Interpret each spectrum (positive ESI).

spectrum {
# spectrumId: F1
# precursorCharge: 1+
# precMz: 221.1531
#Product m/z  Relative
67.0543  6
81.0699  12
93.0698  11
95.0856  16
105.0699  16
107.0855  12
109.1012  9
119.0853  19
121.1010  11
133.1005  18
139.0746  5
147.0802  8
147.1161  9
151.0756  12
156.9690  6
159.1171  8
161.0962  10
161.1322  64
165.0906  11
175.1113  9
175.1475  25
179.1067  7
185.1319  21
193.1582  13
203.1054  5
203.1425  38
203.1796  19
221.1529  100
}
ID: The ion is C14H21O2+. RT 13.2 min.
Annotated peaks: 221.1529 = precursor; 203.1425 = C14H19O+ (loss of H2O); 193.1582 = C13H21O+ (loss of CO); 185.1319 = C14H17+ (loss of 2 H2O); 179.1067 = C11H15O2+ (loss of C3H6); 175.1475 = C13H19+ (loss of CH2O2); 175.1113 = C12H15O+ (loss of C2H6O); 165.0906 = C10H13O2+ (loss of C4H8); 161.1322 = C12H17+ (loss of C2H4O2); 161.0962 = C11H13O+ (loss of C3H8O); 159.1171 = C12H15+ (loss of C2H6O2); 151.0756 = C9H11O2+ (loss of C5H10); 147.1161 = C11H15+ (loss of C3H6O2); 147.0802 = C10H11O+ (loss of C4H10O); 139.0746 = C8H11O2+ (loss of C6H10); 133.1005 = C10H13+ (loss of C4H8O2); 121.1010 = C9H13+; 119.0853 = C9H11+; 109.1012 = C8H13+; 107.0855 = C8H11+; 105.0699 = C8H9+; 95.0856 = C7H11+; 93.0698 = C7H9+; 81.0699 = C6H9+; 67.0543 = C5H7+

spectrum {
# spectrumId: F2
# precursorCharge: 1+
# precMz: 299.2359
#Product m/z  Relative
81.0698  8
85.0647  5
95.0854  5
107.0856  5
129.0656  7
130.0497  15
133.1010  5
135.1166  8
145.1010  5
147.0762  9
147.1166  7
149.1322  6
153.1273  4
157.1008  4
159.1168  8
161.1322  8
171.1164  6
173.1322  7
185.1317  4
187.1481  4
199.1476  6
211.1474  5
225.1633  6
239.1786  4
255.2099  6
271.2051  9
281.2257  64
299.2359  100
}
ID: The ion is C21H31O+. RT 12.9 min.
Annotated peaks: 299.2359 = precursor; 281.2257 = C21H29+ (loss of H2O); 271.2051 = C19H27O+ (loss of C2H4); 255.2099 = C19H27+ (loss of C2H4O); 239.1786 = C18H23+ (loss of C3H8O); 225.1633 = C17H21+ (loss of C4H10O); 211.1474 = C16H19+ (loss of C5H12O); 199.1476 = C15H19+; 187.1481 = C14H19+; 185.1317 = C14H17+; 173.1322 = C13H17+; 171.1164 = C13H15+; 161.1322 = C12H17+; 159.1168 = C12H15+; 157.1008 = C12H13+; 153.1273 = C10H17O+; 149.1322 = C11H17+; 147.1166 = C11H15+; 145.1010 = C11H13+; 135.1166 = C10H15+; 133.1010 = C10H13+; 107.0856 = C8H11+; 95.0854 = C7H11+; 85.0647 = C5H9O+; 81.0698 = C6H9+

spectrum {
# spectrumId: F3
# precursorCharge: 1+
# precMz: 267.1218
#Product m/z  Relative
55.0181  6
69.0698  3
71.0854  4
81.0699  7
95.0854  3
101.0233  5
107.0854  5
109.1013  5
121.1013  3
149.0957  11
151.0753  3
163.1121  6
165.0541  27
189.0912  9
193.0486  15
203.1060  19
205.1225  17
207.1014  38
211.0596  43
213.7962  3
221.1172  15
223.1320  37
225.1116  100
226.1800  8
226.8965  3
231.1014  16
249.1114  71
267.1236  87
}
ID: The ion is C14H19O5+. RT 13.1 min.
Annotated peaks: 267.1236 = precursor; 249.1114 = C14H17O4+ (loss of H2O); 231.1014 = C14H15O3+ (loss of 2 H2O); 225.1116 = C12H17O4+ (loss of C2H2O); 223.1320 = C13H19O3+ (loss of CO2); 221.1172 = C13H17O3+ (loss of CH2O2); 211.0596 = C10H11O5+ (loss of C4H8); 207.1014 = C12H15O3+ (loss of C2H4O2); 205.1225 = C13H17O2+ (loss of CH2O3); 203.1060 = C13H15O2+ (loss of CH2O2 + H2O); 193.0486 = C10H9O4+ (loss of C4H10O); 189.0912 = C12H13O2+ (loss of C2H6O3); 165.0541 = C9H9O3+; 163.1121 = C11H15O+; 149.0957 = C10H13O+; 109.1013 = C8H13+; 107.0854 = C8H11+; 101.0233 = C4H5O3+; 81.0699 = C6H9+; 55.0181 = C3H3O+

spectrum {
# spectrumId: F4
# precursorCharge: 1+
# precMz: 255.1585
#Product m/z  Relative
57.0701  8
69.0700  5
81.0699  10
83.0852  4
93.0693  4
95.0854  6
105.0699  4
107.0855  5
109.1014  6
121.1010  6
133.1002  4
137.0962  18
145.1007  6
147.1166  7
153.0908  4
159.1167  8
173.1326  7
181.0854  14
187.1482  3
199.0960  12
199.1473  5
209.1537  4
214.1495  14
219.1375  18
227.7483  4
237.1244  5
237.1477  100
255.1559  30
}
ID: C14H23O4+; most likely C14H22O4 as [M+H]+. No structure assigned. RT 13.6 min.
Annotated peaks: 255.1559 = precursor; 237.1477 = C14H21O3+ (loss of H2O); 219.1375 = C14H19O2+ (loss of 2 H2O); 209.1537 = C13H21O2+ (loss of CH2O2); 199.0960 = C10H15O4+ (loss of C4H8); 181.0854 = C10H13O3+ (loss of C4H10O); 173.1326 = C13H17+ (loss of CH6O4); 159.1167 = C12H15+ (loss of C2H8O4); 147.1166 = C11H15+; 145.1007 = C11H13+; 137.0962 = C9H13O+; 121.1010 = C9H13+; 109.1014 = C8H13+; 107.0855 = C8H11+; 95.0854 = C7H11+; 93.0693 = C7H9+; 83.0852 = C6H11+; 81.0699 = C6H9+; 69.0700 = C5H9+; 57.0701 = C4H9+
Chance of each structure for C14H22O4 [M+H]+: CC(C)CCC(=O)C1=C(O)C(CC(C)C)OC1=O (10%); CC(C)CCC1OC(=O)C(C(=O)CC(C)C)=C1O (10%); other (80%)

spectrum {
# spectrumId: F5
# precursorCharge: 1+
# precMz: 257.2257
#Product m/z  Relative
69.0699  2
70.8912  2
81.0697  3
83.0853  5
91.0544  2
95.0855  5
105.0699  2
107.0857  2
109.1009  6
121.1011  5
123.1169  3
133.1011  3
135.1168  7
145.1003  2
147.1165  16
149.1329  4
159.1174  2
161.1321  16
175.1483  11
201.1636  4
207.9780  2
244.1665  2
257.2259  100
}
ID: The ion is C19H29+. Likely class: Steroids and steroid derivatives. RT 13.6 min.
Annotated peaks: 257.2259 = precursor; 201.1636 = C15H21+ (loss of C4H8); 175.1483 = C13H19+ (loss of C6H10); 161.1321 = C12H17+ (loss of C7H12); 159.1174 = C12H15+ (loss of C7H14); 149.1329 = C11H17+; 147.1165 = C11H15+; 145.1003 = C11H13+; 135.1168 = C10H15+; 133.1011 = C10H13+; 123.1169 = C9H15+; 121.1011 = C9H13+; 109.1009 = C8H13+; 107.0857 = C8H11+; 105.0699 = C8H9+; 95.0855 = C7H11+; 91.0544 = C7H7+; 83.0853 = C6H11+; 81.0697 = C6H9+; 69.0699 = C5H9+
Chance of each structure: Androstane-3,17-diol, CC12CCC3C(CCC4CC(O)CCC43C)C1CCC2O as [M+H-2H2O]+ (14%); CC12CCCC1C1CC=C3CC(O)CCC3(C)C1CC2 as [M+H-H2O]+ (9%); CC12CCCC=C1CCC1C2CCC2(C)C(O)CCC12 as [M+H-H2O]+ (9%); other (68%)

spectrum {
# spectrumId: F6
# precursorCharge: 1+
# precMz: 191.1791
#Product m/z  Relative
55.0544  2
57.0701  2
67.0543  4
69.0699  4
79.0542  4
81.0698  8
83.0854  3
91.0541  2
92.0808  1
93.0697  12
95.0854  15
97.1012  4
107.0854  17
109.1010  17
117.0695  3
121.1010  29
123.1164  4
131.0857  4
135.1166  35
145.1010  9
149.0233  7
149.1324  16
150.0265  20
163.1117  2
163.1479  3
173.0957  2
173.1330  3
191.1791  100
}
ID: The ion is C14H23+. RT 13.5 min.
Annotated peaks: 191.1791 = precursor; 163.1479 = C12H19+ (loss of C2H4); 149.1324 = C11H17+ (loss of C3H6); 135.1166 = C10H15+ (loss of C4H8); 123.1164 = C9H15+ (loss of C5H8); 121.1010 = C9H13+ (loss of C5H10); 109.1010 = C8H13+ (loss of C6H10); 107.0854 = C8H11+ (loss of C6H12); 97.1012 = C7H13+ (loss of C7H10); 95.0854 = C7H11+ (loss of C7H12); 93.0697 = C7H9+ (loss of C7H14); 91.0541 = C7H7+; 83.0854 = C6H11+; 81.0698 = C6H9+; 79.0542 = C6H7+; 69.0699 = C5H9+; 67.0543 = C5H7+; 57.0701 = C4H9+; 55.0544 = C4H7+

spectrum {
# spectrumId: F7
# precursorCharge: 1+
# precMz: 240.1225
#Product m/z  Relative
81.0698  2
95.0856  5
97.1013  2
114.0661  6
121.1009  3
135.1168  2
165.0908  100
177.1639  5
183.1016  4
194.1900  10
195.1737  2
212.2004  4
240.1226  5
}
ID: The ion is C12H18NO4+. RT 13.4 min.
Annotated peaks: 240.1226 = precursor; 183.1016 = C10H15O3+ (loss of C2H3NO); 165.0908 = C10H13O2+ (loss of C2H5NO2); 95.0856 = C7H11+

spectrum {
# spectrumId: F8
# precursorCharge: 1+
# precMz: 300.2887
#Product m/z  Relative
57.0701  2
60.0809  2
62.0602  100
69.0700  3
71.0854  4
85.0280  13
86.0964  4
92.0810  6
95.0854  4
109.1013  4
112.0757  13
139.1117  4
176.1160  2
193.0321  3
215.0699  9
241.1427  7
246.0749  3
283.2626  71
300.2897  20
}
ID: NAE 16:0, C18H37NO2, [M+H]+; N-acylethanolamine by its class-specific fragments. RT 13.7 min.
Annotated peaks: 300.2897 = precursor; 283.2626 = C18H35O2+ (loss of NH3); 139.1117 = C9H15O+; 112.0757 = C6H10NO+; 109.1013 = C8H13+; 85.0280 = C4H5O2+; 62.0602 = C2H8NO+

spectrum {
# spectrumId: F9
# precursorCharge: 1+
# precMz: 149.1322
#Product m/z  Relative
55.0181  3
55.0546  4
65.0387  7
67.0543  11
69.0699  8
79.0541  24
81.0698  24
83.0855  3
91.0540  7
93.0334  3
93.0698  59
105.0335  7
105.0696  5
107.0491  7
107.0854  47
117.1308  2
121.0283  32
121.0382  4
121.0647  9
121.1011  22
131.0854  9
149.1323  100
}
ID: The ion is C11H17+. RT 13.4 min.
Annotated peaks: 149.1323 = precursor; 121.1011 = C9H13+ (loss of C2H4); 107.0854 = C8H11+ (loss of C3H6); 105.0696 = C8H9+ (loss of C3H8); 93.0698 = C7H9+ (loss of C4H8); 91.0540 = C7H7+ (loss of C4H10); 83.0855 = C6H11+ (loss of C5H6); 81.0698 = C6H9+ (loss of C5H8); 79.0541 = C6H7+ (loss of C5H10); 69.0699 = C5H9+ (loss of C6H8); 67.0543 = C5H7+ (loss of C6H10); 65.0387 = C5H5+ (loss of C6H12); 55.0546 = C4H7+ (loss of C7H10)

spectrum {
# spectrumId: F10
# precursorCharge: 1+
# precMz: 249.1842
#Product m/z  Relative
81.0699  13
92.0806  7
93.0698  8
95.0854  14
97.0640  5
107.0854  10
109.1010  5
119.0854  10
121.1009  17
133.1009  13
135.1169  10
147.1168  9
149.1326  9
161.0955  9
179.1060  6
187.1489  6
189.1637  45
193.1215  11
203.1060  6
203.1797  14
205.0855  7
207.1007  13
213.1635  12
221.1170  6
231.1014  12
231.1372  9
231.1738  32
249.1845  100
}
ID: The ion is C16H25O2+. RT 13.2 min.
Annotated peaks: 249.1845 = precursor; 231.1738 = C16H23O+ (loss of H2O); 213.1635 = C16H21+ (loss of 2 H2O); 203.1797 = C15H23+ (loss of CH2O2); 193.1215 = C12H17O2+ (loss of C4H8); 189.1637 = C14H21+ (loss of C2H4O2); 179.1060 = C11H15O2+ (loss of C5H10); 161.0955 = C11H13O+ (loss of C5H12O); 149.1326 = C11H17+; 147.1168 = C11H15+; 135.1169 = C10H15+; 133.1009 = C10H13+; 121.1009 = C9H13+; 119.0854 = C9H11+; 109.1010 = C8H13+; 107.0854 = C8H11+; 97.0640 = C6H9O+; 95.0854 = C7H11+; 93.0698 = C7H9+; 81.0699 = C6H9+

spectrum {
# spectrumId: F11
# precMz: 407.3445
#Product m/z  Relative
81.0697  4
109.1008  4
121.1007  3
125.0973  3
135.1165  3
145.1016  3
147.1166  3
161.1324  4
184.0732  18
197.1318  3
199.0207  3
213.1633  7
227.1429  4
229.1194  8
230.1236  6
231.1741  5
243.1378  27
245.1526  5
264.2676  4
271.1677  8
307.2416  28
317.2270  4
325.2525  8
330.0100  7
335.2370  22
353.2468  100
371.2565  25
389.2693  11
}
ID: No confident match or formula. RT 13.5 min.

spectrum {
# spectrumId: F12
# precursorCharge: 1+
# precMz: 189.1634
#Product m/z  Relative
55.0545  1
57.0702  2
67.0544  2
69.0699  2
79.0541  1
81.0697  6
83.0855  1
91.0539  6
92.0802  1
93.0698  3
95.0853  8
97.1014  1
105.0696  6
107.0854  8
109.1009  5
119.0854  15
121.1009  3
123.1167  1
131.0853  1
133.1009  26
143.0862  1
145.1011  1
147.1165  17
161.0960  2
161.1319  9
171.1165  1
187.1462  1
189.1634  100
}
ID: The ion is C14H21+. Possibly an in-source product of F10. RT 13.1 min.
Annotated peaks: 189.1634 = precursor; 161.1319 = C12H17+ (loss of C2H4); 147.1165 = C11H15+ (loss of C3H6); 145.1011 = C11H13+ (loss of C3H8); 133.1009 = C10H13+ (loss of C4H8); 131.0853 = C10H11+ (loss of C4H10); 121.1009 = C9H13+ (loss of C5H8); 119.0854 = C9H11+ (loss of C5H10); 109.1009 = C8H13+ (loss of C6H8); 107.0854 = C8H11+ (loss of C6H10); 105.0696 = C8H9+ (loss of C6H12); 97.1014 = C7H13+ (loss of C7H8); 95.0853 = C7H11+ (loss of C7H10); 93.0698 = C7H9+ (loss of C7H12); 91.0539 = C7H7+ (loss of C7H14); 81.0697 = C6H9+; 69.0699 = C5H9+; 67.0544 = C5H7+; 57.0702 = C4H9+; 55.0545 = C4H7+

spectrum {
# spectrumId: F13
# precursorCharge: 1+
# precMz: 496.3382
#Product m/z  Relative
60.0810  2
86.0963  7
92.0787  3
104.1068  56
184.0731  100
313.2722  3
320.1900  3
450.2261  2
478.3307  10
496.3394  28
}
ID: Fragments are those of a lysophosphatidylcholine. Mass fits LPC 16:0, C24H50NO7P, as [M+H]+. RT 13.3 min.
Annotated peaks: 496.3394 = precursor; 184.0731 = C5H15NO4P+; 104.1068 = C5H14NO+; 86.0963 = C5H12N+

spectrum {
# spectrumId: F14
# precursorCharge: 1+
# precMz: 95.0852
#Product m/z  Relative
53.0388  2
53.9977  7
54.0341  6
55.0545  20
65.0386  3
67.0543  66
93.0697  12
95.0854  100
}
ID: The ion is C7H11+. May be an in-source fragment. RT 13.4 min.
Annotated peaks: 95.0854 = precursor; 67.0543 = C5H7+ (loss of C2H4); 65.0386 = C5H5+ (loss of C2H6); 55.0545 = C4H7+ (loss of C3H4)

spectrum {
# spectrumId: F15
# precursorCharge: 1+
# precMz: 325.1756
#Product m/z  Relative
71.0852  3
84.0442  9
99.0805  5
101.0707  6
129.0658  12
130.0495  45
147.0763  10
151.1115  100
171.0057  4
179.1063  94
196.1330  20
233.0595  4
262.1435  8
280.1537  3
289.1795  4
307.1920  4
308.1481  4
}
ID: C16H25N2O5+; most likely C16H24N2O5 as [M+H]+. No structure assigned. Likely class: Carboxylic acids and derivatives. RT 13.0 min.
Annotated peaks: 308.1481 = C16H22NO5+ (loss of NH3); 262.1435 = C15H20NO3+ (loss of CH5NO2); 196.1330 = C11H18NO2+; 179.1063 = C11H15O2+; 151.1115 = C10H15O+; 147.0763 = C5H11N2O3+; 130.0495 = C5H8NO3+; 129.0658 = C5H9N2O2+; 101.0707 = C4H9N2O+; 99.0805 = C6H11O+; 84.0442 = C4H6NO+

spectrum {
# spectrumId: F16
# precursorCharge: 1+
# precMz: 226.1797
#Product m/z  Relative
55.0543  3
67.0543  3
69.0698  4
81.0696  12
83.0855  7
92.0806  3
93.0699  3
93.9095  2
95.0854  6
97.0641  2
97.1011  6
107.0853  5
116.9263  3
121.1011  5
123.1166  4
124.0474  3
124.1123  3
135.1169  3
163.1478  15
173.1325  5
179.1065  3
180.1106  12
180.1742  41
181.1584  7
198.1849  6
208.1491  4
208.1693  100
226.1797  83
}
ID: The ion is C13H24NO2+. RT 13.5 min.
Annotated peaks: 226.1797 = precursor; 208.1693 = C13H22NO+ (loss of H2O); 198.1849 = C12H24NO+ (loss of CO); 181.1584 = C12H21O+ (loss of CH3NO); 180.1742 = C12H22N+ (loss of CH2O2); 173.1325 = C13H17+ (loss of 2 H2O + NH3); 163.1478 = C12H19+ (loss of CH5NO2); 121.1011 = C9H13+; 107.0853 = C8H11+; 97.1011 = C7H13+; 95.0854 = C7H11+; 83.0855 = C6H11+; 81.0696 = C6H9+; 69.0698 = C5H9+

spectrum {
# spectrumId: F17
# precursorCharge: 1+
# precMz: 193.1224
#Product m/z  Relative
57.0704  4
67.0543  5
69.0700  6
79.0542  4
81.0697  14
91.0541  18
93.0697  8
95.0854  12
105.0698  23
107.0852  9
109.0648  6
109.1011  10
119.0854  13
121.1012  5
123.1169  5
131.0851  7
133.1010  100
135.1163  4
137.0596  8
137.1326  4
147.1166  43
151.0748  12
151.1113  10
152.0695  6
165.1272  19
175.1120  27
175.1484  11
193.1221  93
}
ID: The ion is C12H17O2+. RT 13.3 min.
Annotated peaks: 193.1221 = precursor; 175.1120 = C12H15O+ (loss of H2O); 165.1272 = C11H17O+ (loss of CO); 151.1113 = C10H15O+ (loss of C2H2O); 151.0748 = C9H11O2+ (loss of C3H6); 147.1166 = C11H15+ (loss of CH2O2); 137.1326 = C10H17+ (loss of C2O2); 137.0596 = C8H9O2+ (loss of C4H8); 135.1163 = C10H15+ (loss of C2H2O2); 133.1010 = C10H13+ (loss of C2H4O2); 131.0851 = C10H11+ (loss of C2H6O2); 123.1169 = C9H15+ (loss of C3H2O2); 121.1012 = C9H13+ (loss of C3H4O2); 119.0854 = C9H11+ (loss of C3H6O2); 109.1011 = C8H13+ (loss of C4H4O2); 109.0648 = C7H9O+ (loss of C5H8O); 107.0852 = C8H11+ (loss of C4H6O2); 105.0698 = C8H9+ (loss of C4H8O2); 95.0854 = C7H11+ (loss of C5H6O2); 93.0697 = C7H9+; 91.0541 = C7H7+; 81.0697 = C6H9+; 79.0542 = C6H7+; 69.0700 = C5H9+; 67.0543 = C5H7+; 57.0704 = C4H9+

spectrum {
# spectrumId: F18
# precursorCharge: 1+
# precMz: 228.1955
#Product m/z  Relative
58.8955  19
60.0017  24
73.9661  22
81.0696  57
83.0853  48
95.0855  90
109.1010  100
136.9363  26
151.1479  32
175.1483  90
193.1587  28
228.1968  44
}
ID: The ion is C13H26NO2+. RT 14.0 min.
Annotated peaks: 228.1968 = precursor; 193.1587 = C13H21O+ (loss of H2O + NH3); 175.1483 = C13H19+ (loss of 2 H2O + NH3); 151.1479 = C11H19+ (loss of C2H7NO2); 109.1010 = C8H13+; 95.0855 = C7H11+; 83.0853 = C6H11+; 81.0696 = C6H9+

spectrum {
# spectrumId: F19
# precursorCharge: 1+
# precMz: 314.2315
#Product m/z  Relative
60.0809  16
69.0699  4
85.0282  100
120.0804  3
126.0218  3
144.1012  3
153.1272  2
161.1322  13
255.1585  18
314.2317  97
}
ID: acylcarnitine; CAR 10:1; C17H31NO4; [M+H]+. RT 13.0 min.
Annotated peaks: 314.2317 = precursor; 255.1585 = C14H23O4+ (loss of C3H9N); 161.1322 = C12H17+; 85.0282 = C4H5O2+; 60.0809 = C3H10N+

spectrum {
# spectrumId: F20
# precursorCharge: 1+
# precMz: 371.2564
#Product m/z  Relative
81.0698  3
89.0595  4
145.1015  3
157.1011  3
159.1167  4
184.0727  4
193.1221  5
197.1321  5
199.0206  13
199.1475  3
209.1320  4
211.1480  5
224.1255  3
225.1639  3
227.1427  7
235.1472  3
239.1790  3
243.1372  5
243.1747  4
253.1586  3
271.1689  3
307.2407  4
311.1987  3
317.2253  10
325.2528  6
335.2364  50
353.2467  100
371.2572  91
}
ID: Level 3: related to the [M+H-H2O]+ ion of 12-Ketolithocholic acid, CC(CCC(=O)O)C1CCC2C3CCC4CC(O)CCC4(C)C3CC(=O)C12C, with -H2 (-2.0157 Da). (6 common, 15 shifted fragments) Ion formula C24H35O3+. The formula is firmer than the structure. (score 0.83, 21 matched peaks). RT 13.5 min.
Annotated peaks: 371.2572 = precursor; 353.2467 = C24H33O2+ (loss of H2O); 335.2364 = C24H31O+ (loss of 2 H2O); 325.2528 = C23H33O+ (loss of CH2O2); 317.2253 = C24H29+ (loss of 3 H2O); 307.2407 = C23H31+ (loss of CH2O2 + H2O); 271.1689 = C18H23O2+; 253.1586 = C18H21O+; 243.1747 = C17H23O+; 239.1790 = C18H23+; 227.1427 = C16H19O+; 225.1639 = C17H21+; 211.1480 = C16H19+; 209.1320 = C16H17+; 199.1475 = C15H19+; 197.1321 = C15H17+; 193.1221 = C12H17O2+; 159.1167 = C12H15+; 157.1011 = C12H13+; 145.1015 = C11H13+; 81.0698 = C6H9+

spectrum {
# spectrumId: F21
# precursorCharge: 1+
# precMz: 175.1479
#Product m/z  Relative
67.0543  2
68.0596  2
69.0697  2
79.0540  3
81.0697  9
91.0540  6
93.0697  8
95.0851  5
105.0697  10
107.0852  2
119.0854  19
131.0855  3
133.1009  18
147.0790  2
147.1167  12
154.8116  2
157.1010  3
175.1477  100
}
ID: The ion is C13H19+. RT 13.2 min.
Annotated peaks: 175.1477 = precursor; 147.1167 = C11H15+ (loss of C2H4); 133.1009 = C10H13+ (loss of C3H6); 131.0855 = C10H11+ (loss of C3H8); 119.0854 = C9H11+ (loss of C4H8); 107.0852 = C8H11+ (loss of C5H8); 105.0697 = C8H9+ (loss of C5H10); 95.0851 = C7H11+ (loss of C6H8); 93.0697 = C7H9+ (loss of C6H10); 91.0540 = C7H7+ (loss of C6H12); 81.0697 = C6H9+ (loss of C7H10); 79.0540 = C6H7+ (loss of C7H12); 69.0697 = C5H9+; 67.0543 = C5H7+

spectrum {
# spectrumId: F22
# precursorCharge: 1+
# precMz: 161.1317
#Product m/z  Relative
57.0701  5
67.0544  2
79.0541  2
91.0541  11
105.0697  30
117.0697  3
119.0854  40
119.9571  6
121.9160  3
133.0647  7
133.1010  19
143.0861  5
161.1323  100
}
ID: The ion is C12H17+. Likely class: Benzene and substituted derivatives. RT 13.0 min.
Annotated peaks: 161.1323 = precursor; 133.1010 = C10H13+ (loss of C2H4); 119.0854 = C9H11+ (loss of C3H6); 117.0697 = C9H9+ (loss of C3H8); 105.0697 = C8H9+ (loss of C4H8); 91.0541 = C7H7+ (loss of C5H10); 79.0541 = C6H7+ (loss of C6H10); 67.0544 = C5H7+ (loss of C7H10); 57.0701 = C4H9+
Chance of each structure: 1-[4-(2-methylpropyl)phenyl]ethan-1-ol, CC(C)Cc1ccc(C(C)O)cc1 as [M+H-H2O]+ (20%); 1-ethenyl-4-(2-methylpropyl)benzene, C=Cc1ccc(CC(C)C)cc1 as [M+H]+ (3%); other (77%)

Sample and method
Organism or sample type: Homo sapiens
Preparation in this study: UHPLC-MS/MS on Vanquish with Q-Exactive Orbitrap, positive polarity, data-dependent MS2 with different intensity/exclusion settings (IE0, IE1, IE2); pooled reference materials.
Material: urine
Treatment: smokers
Method: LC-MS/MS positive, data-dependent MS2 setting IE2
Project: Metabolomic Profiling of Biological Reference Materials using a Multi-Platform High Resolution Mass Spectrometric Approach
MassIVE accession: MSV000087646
